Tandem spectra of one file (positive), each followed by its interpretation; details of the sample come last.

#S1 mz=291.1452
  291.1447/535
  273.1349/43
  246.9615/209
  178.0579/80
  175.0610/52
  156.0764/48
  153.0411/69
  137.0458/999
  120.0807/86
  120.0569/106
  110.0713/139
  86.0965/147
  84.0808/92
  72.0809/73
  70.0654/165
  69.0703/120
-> Ion C14H19N4O3+, likely [M+H]+ of C14H18N4O3; structure open. Retention 3.2 min.
Assigned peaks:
  69.0703 C5H9+
  70.0654 C4H8N+
  72.0809 C4H10N+
  84.0808 C5H10N+
  86.0965 C5H12N+
  110.0713 C5H8N3+
  120.0569 C8H8O+•
  120.0807 C8H10N+
  137.0458 C5H5N4O+
  153.0411 C5H5N4O2+
  156.0764 C6H10N3O2+
  175.0610 C8H7N4O+
  273.1349 C14H17N4O2+ (loss of H2O)
  291.1447 C14H19N4O3+ precursor

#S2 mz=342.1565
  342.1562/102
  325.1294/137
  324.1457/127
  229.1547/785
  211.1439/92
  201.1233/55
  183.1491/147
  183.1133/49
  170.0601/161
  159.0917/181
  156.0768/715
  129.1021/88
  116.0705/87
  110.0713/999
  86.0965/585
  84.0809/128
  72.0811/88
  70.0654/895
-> Ion formula C17H20N5O3+; adduct and structure open. Likely class: Carboxylic acids and derivatives. Retention 3.4 min.
Assigned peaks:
  70.0654 C4H8N+
  72.0811 C4H10N+
  84.0809 C5H10N+
  86.0965 C5H12N+
  110.0713 C5H8N3+
  116.0705 C5H10NO2+
  129.1021 C6H13N2O+
  156.0768 C6H10N3O2+
  159.0917 C10H11N2+
  170.0601 C11H8NO+
  183.1133 C9H15N2O2+
  324.1457 C17H18N5O2+ (loss of H2O)
  325.1294 C17H17N4O3+ (loss of NH3)
  342.1562 C17H20N5O3+ precursor

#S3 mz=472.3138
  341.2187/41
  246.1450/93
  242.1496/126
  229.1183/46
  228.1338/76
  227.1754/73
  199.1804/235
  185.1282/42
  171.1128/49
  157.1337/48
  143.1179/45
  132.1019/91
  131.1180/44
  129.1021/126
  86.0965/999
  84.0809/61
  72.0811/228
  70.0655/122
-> Ion C22H42N5O6+, likely [M+H]+ of C22H41N5O6; structure open. Retention 3.6 min.
Assigned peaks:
  70.0655 C4H8N+
  72.0811 C4H10N+
  84.0809 C5H10N+
  86.0965 C5H12N+
  129.1021 C6H13N2O+
  131.1180 C6H15N2O+
  132.1019 C6H14NO2+
  143.1179 C7H15N2O+
  157.1337 C8H17N2O+
  171.1128 C8H15N2O2+
  185.1282 C9H17N2O2+
  199.1804 C11H23N2O+
  227.1754 C12H23N2O2+
  228.1338 C10H18N3O3+
  229.1183 C10H17N2O4+
  242.1496 C11H20N3O3+
  246.1450 C10H20N3O4+
  341.2187 C16H29N4O4+

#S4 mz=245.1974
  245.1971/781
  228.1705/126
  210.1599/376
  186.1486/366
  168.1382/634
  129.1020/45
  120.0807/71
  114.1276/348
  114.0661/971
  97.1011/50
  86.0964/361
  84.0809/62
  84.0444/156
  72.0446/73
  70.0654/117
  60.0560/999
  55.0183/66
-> Ion C11H25N4O2+, likely [M+H]+ of C11H24N4O2; structure open. Retention 3.5 min.
Assigned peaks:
  55.0183 C3H3O+
  70.0654 C4H8N+
  72.0446 C3H6NO+
  84.0444 C4H6NO+
  84.0809 C5H10N+
  86.0964 C5H12N+
  97.1011 C7H13+
  114.0661 C4H8N3O+
  114.1276 C7H16N+
  120.0807 C8H10N+
  129.1020 C6H13N2O+
  168.1382 C10H18NO+ (loss of CH7N3O)
  186.1486 C10H20NO2+ (loss of CH5N3)
  210.1599 C11H20N3O+ (loss of H2O + NH3)
  228.1705 C11H22N3O2+ (loss of NH3)
  245.1971 C11H25N4O2+ precursor

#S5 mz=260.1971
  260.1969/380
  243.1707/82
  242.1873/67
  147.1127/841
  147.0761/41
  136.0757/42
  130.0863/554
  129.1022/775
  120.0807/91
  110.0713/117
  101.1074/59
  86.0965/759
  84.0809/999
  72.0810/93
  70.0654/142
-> Ion C12H26N3O3+, likely [M+H]+ of C12H25N3O3; structure open. Retention 3.4 min.
Chance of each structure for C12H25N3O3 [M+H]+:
  leucyllysine, CC(C)CC(N)C(=O)NC(CCCCN)C(=O)O, p=0.13
  isoleucyl-lysine, CCC(C)C(N)C(=O)NC(CCCCN)C(=O)O, p=0.04
  none of these, p=0.83
Assigned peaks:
  70.0654 C4H8N+
  72.0810 C4H10N+
  84.0809 C5H10N+
  86.0965 C5H12N+
  101.1074 C5H13N2+
  110.0713 C5H8N3+
  120.0807 C8H10N+
  129.1022 C6H13N2O+
  130.0863 C6H12NO2+
  136.0757 C8H10NO+
  147.0761 C5H11N2O3+
  147.1127 C6H15N2O2+
  243.1707 C12H23N2O3+ (loss of NH3)
  260.1969 C12H26N3O3+ precursor

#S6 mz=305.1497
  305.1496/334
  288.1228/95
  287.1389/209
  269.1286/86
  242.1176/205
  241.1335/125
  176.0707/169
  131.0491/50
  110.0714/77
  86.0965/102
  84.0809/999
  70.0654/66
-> Ion formula C16H21N2O4+; adduct and structure open. Retention 3.6 min.
Assigned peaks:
  70.0654 C4H8N+
  84.0809 C5H10N+
  86.0965 C5H12N+
  131.0491 C9H7O+
  176.0707 C10H10NO2+
  241.1335 C15H17N2O+ (loss of CH2O2 + H2O)
  242.1176 C15H16NO2+ (loss of CH5NO2)
  269.1286 C16H17N2O2+ (loss of 2 H2O)
  287.1389 C16H19N2O3+ (loss of H2O)
  288.1228 C16H18NO4+ (loss of NH3)
  305.1496 C16H21N2O4+ precursor

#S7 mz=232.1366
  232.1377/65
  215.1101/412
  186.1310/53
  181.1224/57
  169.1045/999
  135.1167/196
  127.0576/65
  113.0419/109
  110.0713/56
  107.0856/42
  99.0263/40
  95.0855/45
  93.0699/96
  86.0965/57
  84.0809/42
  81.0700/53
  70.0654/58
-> Ion formula C11H22NO2S+; adduct and structure open. Likely class: Carboxylic acids and derivatives. Retention 3.6 min.
Assigned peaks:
  70.0654 C4H8N+
  81.0700 C6H9+
  84.0809 C5H10N+
  86.0965 C5H12N+
  93.0699 C7H9+
  95.0855 C7H11+
  99.0263 C5H7S+
  107.0856 C8H11+
  113.0419 C6H9S+
  127.0576 C7H11S+
  135.1167 C10H15+ (loss of CH7NO2S)
  169.1045 C10H17S+ (loss of CH5NO2)
  181.1224 C11H17O2+ (loss of H5NS)
  186.1310 C10H20NS+ (loss of CH2O2)
  215.1101 C11H19O2S+ (loss of NH3)
  232.1377 C11H22NO2S+ precursor

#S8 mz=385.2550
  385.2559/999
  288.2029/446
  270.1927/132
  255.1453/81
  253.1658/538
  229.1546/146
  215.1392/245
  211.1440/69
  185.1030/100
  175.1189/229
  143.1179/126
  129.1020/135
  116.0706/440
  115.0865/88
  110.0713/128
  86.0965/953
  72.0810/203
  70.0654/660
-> Ion C17H33N6O4+, likely [M+H]+ of C17H32N6O4; structure open. Retention 3.3 min.
Assigned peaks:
  70.0654 C4H8N+
  72.0810 C4H10N+
  86.0965 C5H12N+
  110.0713 C5H8N3+
  115.0865 C5H11N2O+
  116.0706 C5H10NO2+
  129.1020 C6H13N2O+
  143.1179 C7H15N2O+
  175.1189 C6H15N4O2+
  185.1030 C7H13N4O2+
  211.1440 C11H19N2O2+
  215.1392 C10H19N2O3+
  229.1546 C11H21N2O3+
  253.1658 C12H21N4O2+
  255.1453 C11H19N4O3+
  270.1927 C12H24N5O2+
  288.2029 C12H26N5O3+ (loss of C5H7NO)
  385.2559 C17H33N6O4+ precursor

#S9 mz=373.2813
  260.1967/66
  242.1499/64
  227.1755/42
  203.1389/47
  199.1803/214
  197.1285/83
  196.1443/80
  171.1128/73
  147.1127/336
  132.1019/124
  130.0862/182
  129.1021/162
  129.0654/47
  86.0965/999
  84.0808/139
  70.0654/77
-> [M+H]+ of C18H36N4O4. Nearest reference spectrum isoleucylisoleucyllysine, CCC(C)C(N)C(=O)NC(C(=O)NC(CCCCN)C(=O)O)C(C)CC; the fit is partial, so an isomer is as likely. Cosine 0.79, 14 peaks. Retention 3.2 min.
Assigned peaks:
  70.0654 C4H8N+
  84.0808 C5H10N+
  86.0965 C5H12N+
  129.1021 C6H13N2O+
  130.0862 C6H12NO2+
  147.1127 C6H15N2O2+
  199.1803 C11H23N2O+
  227.1755 C12H23N2O2+
  260.1967 C12H26N3O3+

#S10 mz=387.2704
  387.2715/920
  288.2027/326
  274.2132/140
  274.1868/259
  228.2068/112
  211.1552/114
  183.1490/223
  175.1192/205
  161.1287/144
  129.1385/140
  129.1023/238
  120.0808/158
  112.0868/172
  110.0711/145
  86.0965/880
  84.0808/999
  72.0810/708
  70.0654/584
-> Ion C17H35N6O4+, likely [M+H]+ of C17H34N6O4; structure open. Retention 3.5 min.
Assigned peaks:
  70.0654 C4H8N+
  72.0810 C4H10N+
  84.0808 C5H10N+
  86.0965 C5H12N+
  110.0711 C5H8N3+
  112.0868 C5H10N3+
  120.0808 C8H10N+
  129.1023 C6H13N2O+
  129.1385 C7H17N2+
  161.1287 C7H17N2O2+
  175.1192 C6H15N4O2+
  183.1490 C10H19N2O+
  211.1552 C10H19N4O+
  228.2068 C12H26N3O+
  274.1868 C11H24N5O3+
  274.2132 C13H28N3O3+
  288.2027 C12H26N5O3+ (loss of C5H9NO)
  387.2715 C17H35N6O4+ precursor

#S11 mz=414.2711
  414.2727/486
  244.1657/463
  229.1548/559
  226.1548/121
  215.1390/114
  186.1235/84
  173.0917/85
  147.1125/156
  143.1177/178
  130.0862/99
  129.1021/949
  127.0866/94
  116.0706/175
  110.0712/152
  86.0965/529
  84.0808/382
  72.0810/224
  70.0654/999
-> Ion C19H36N5O5+, likely [M+H]+ of C19H35N5O5; structure open. Retention 3.2 min.
Chance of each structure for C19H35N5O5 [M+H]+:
  CC(C)CC(N)C(=O)NCC(=O)N1CCCC1C(=O)NC(CCCCN)C(=O)O (in silico), p=0.13
  CCC(C)C(N)C(=O)NCC(=O)N1CCCC1C(=O)NC(CCCCN)C(=O)O (in silico), p=0.06
  none of these, p=0.81
Assigned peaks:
  70.0654 C4H8N+
  72.0810 C4H10N+
  84.0808 C5H10N+
  86.0965 C5H12N+
  110.0712 C5H8N3+
  116.0706 C5H10NO2+
  127.0866 C6H11N2O+
  129.1021 C6H13N2O+
  130.0862 C6H12NO2+
  143.1177 C7H15N2O+
  147.1125 C6H15N2O2+
  173.0917 C7H13N2O3+
  186.1235 C8H16N3O2+
  215.1390 C10H19N2O3+
  226.1548 C11H20N3O2+
  229.1548 C11H21N2O3+
  244.1657 C11H22N3O3+
  414.2727 C19H36N5O5+ precursor

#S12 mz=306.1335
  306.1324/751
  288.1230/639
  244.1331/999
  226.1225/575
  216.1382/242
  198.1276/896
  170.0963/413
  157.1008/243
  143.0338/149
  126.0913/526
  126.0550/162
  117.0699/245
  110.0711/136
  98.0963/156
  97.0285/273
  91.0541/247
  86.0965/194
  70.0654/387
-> Ion formula C16H20NO5+; adduct and structure open. Retention 3.2 min.
Assigned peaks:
  70.0654 C4H8N+
  86.0965 C5H12N+
  91.0541 C7H7+
  97.0285 C5H5O2+
  98.0963 C6H12N+
  117.0699 C9H9+
  126.0550 C6H8NO2+
  126.0913 C7H12NO+
  143.0338 C6H7O4+
  157.1008 C12H13+
  170.0963 C12H12N+
  198.1276 C14H16N+
  216.1382 C14H18NO+ (loss of C2H2O4)
  226.1225 C15H16NO+ (loss of CH4O4)
  244.1331 C15H18NO2+ (loss of CH2O3)
  288.1230 C16H18NO4+ (loss of H2O)
  306.1324 C16H20NO5+ precursor

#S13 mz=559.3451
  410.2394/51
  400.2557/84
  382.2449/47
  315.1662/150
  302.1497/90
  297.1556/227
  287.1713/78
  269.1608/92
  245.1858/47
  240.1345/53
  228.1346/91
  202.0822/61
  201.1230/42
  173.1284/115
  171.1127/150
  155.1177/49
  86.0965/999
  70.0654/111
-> Ion C25H47N6O8+, likely [M+H]+ of C25H46N6O8; structure open. Retention 3.6 min.
Assigned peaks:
  70.0654 C4H8N+
  86.0965 C5H12N+
  155.1177 C8H15N2O+
  171.1127 C8H15N2O2+
  173.1284 C8H17N2O2+
  201.1230 C9H17N2O3+
  202.0822 C7H12N3O4+
  228.1346 C10H18N3O3+
  240.1345 C11H18N3O3+
  245.1858 C12H25N2O3+
  269.1608 C12H21N4O3+
  287.1713 C12H23N4O4+
  297.1556 C13H21N4O4+
  302.1497 C16H20N3O3+
  315.1662 C13H23N4O5+
  382.2449 C18H32N5O4+
  400.2557 C18H34N5O5+
  410.2394 C19H32N5O5+

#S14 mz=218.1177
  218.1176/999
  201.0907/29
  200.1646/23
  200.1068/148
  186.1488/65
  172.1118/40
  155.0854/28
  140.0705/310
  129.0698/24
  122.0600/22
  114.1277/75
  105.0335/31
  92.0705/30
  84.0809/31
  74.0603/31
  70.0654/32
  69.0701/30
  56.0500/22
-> Ion C13H16NO2+, likely [M+H]+ of C13H15NO2; structure open. Retention 3.6 min.
Chance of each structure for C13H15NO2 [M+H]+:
  3-benzoylazepan-2-one, O=C1NCCCCC1C(=O)c1ccccc1, p=0.35
  3-phenacylpiperidin-2-one, O=C(CC1CCCNC1=O)c1ccccc1 (in silico), p=0.04
  none of these, p=0.61
Assigned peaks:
  56.0500 C3H6N+
  69.0701 C5H9+
  70.0654 C4H8N+
  74.0603 C3H8NO+
  84.0809 C5H10N+
  92.0705 C3H10NO2+
  105.0335 C7H5O+
  122.0600 C7H8NO+ (loss of C6H8O)
  129.0698 C10H9+ (loss of C3H7NO2)
  140.0705 C7H10NO2+ (loss of C6H6)
  155.0854 C12H11+ (loss of CH5NO2)
  172.1118 C12H14N+ (loss of CH2O2)
  200.1068 C13H14NO+ (loss of H2O)
  201.0907 C13H13O2+ (loss of NH3)
  218.1176 C13H16NO2+ precursor

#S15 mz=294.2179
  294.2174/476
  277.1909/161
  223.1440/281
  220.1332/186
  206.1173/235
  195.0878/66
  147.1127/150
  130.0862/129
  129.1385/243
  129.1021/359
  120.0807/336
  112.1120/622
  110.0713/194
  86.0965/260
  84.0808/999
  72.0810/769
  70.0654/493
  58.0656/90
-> Ion formula C16H28N3O2+; adduct and structure open. Retention 3.6 min.
Assigned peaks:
  58.0656 C3H8N+
  70.0654 C4H8N+
  72.0810 C4H10N+
  84.0808 C5H10N+
  86.0965 C5H12N+
  110.0713 C5H8N3+
  112.1120 C7H14N+
  120.0807 C8H10N+
  129.1021 C6H13N2O+
  129.1385 C7H17N2+
  130.0862 C6H12NO2+
  147.1127 C6H15N2O2+
  206.1173 C12H16NO2+ (loss of C4H12N2)
  220.1332 C13H18NO2+ (loss of C3H10N2)
  223.1440 C12H19N2O2+ (loss of C4H9N)
  277.1909 C16H25N2O2+ (loss of NH3)
  294.2174 C16H28N3O2+ precursor

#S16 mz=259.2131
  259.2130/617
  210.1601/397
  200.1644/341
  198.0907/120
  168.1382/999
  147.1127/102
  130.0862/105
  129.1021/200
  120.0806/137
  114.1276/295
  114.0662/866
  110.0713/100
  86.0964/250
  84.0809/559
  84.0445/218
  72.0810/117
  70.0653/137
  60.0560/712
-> Ion formula C12H27N4O2+; adduct and structure open. Retention 3.2 min.
Assigned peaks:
  70.0653 C4H8N+
  72.0810 C4H10N+
  84.0445 C4H6NO+
  84.0809 C5H10N+
  86.0964 C5H12N+
  110.0713 C5H8N3+
  114.0662 C4H8N3O+
  114.1276 C7H16N+
  120.0806 C8H10N+
  129.1021 C6H13N2O+
  130.0862 C6H12NO2+
  147.1127 C6H15N2O2+
  168.1382 C10H18NO+ (loss of C2H9N3O)
  200.1644 C11H22NO2+ (loss of CH5N3)
  210.1601 C11H20N3O+ (loss of CH7NO)
  259.2130 C12H27N4O2+ precursor

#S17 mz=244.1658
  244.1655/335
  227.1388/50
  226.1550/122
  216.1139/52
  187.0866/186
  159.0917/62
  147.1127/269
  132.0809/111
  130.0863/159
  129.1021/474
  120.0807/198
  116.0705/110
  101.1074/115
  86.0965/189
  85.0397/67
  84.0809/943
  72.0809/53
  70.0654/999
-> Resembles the [M+H]+ spectrum of isoleucyl-lysine (CCC(C)C(N)C(=O)NC(CCCCN)C(=O)O, m/z 260.1969); the precursor differs by -CH4. Formula C11H21N3O3, [M+H]+. The scaffold is a hypothesis. Retention 3.4 min.
Assigned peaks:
  70.0654 C4H8N+
  72.0809 C4H10N+
  84.0809 C5H10N+
  85.0397 C3H5N2O+
  86.0965 C5H12N+
  101.1074 C5H13N2+
  116.0705 C5H10NO2+
  120.0807 C8H10N+
  129.1021 C6H13N2O+
  130.0863 C6H12NO2+
  132.0809 C9H10N+
  147.1127 C6H15N2O2+ (loss of C5H7NO)
  159.0917 C10H11N2+ (loss of CH11NO3)
  226.1550 C11H20N3O2+ (loss of H2O)
  227.1388 C11H19N2O3+ (loss of NH3)
  244.1655 C11H22N3O3+ precursor

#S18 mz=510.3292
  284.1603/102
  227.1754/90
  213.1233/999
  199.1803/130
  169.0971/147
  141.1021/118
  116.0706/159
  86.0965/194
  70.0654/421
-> Ion C25H44N5O6+, likely [M+H]+ of C25H43N5O6; structure open. Retention 3.1 min.
Assigned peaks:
  70.0654 C4H8N+
  86.0965 C5H12N+
  116.0706 C5H10NO2+
  141.1021 C7H13N2O+
  169.0971 C8H13N2O2+
  199.1803 C11H23N2O+
  213.1233 C10H17N2O3+
  227.1754 C12H23N2O2+
  284.1603 C13H22N3O4+

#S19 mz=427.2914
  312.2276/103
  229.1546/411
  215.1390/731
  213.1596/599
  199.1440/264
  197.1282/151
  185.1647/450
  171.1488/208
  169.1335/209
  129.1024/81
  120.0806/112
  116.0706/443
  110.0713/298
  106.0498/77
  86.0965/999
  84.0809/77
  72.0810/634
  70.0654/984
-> Ion C21H39N4O5+, likely [M+H]+ of C21H38N4O5; structure open. Retention 3.4 min.
Assigned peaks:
  70.0654 C4H8N+
  72.0810 C4H10N+
  84.0809 C5H10N+
  86.0965 C5H12N+
  106.0498 C3H8NO3+
  110.0713 C5H8N3+
  116.0706 C5H10NO2+
  120.0806 C8H10N+
  129.1024 C6H13N2O+
  169.1335 C9H17N2O+
  171.1488 C9H19N2O+
  185.1647 C10H21N2O+
  197.1282 C10H17N2O2+
  199.1440 C10H19N2O2+
  213.1596 C11H21N2O2+
  215.1390 C10H19N2O3+
  229.1546 C11H21N2O3+
  312.2276 C16H30N3O3+

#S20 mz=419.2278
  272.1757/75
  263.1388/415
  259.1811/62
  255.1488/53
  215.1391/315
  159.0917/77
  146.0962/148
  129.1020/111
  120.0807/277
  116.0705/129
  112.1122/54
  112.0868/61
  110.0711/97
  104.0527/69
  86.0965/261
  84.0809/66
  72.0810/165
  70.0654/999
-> Ion C21H31N4O5+, likely [M+H]+ of C21H30N4O5; structure open. Retention 3.5 min.
Chance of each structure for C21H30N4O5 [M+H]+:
  CC(C)C(NC(=O)C1CCCN1C(=O)C(Cc1ccccc1)NC(=O)CN)C(=O)O (in silico), p=0.22
  none of these, p=0.78
Assigned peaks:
  70.0654 C4H8N+
  72.0810 C4H10N+
  84.0809 C5H10N+
  86.0965 C5H12N+
  110.0711 C5H8N3+
  112.0868 C5H10N3+
  112.1122 C7H14N+
  116.0705 C5H10NO2+
  120.0807 C8H10N+
  129.1020 C6H13N2O+
  146.0962 C10H12N+
  159.0917 C10H11N2+
  215.1391 C10H19N2O3+
  255.1488 C16H19N2O+
  259.1811 C16H23N2O+
  263.1388 C14H19N2O3+
  272.1757 C16H22N3O+

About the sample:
Source given for the study: environmental samples
Mass spectrometer: Q Exactive
Method: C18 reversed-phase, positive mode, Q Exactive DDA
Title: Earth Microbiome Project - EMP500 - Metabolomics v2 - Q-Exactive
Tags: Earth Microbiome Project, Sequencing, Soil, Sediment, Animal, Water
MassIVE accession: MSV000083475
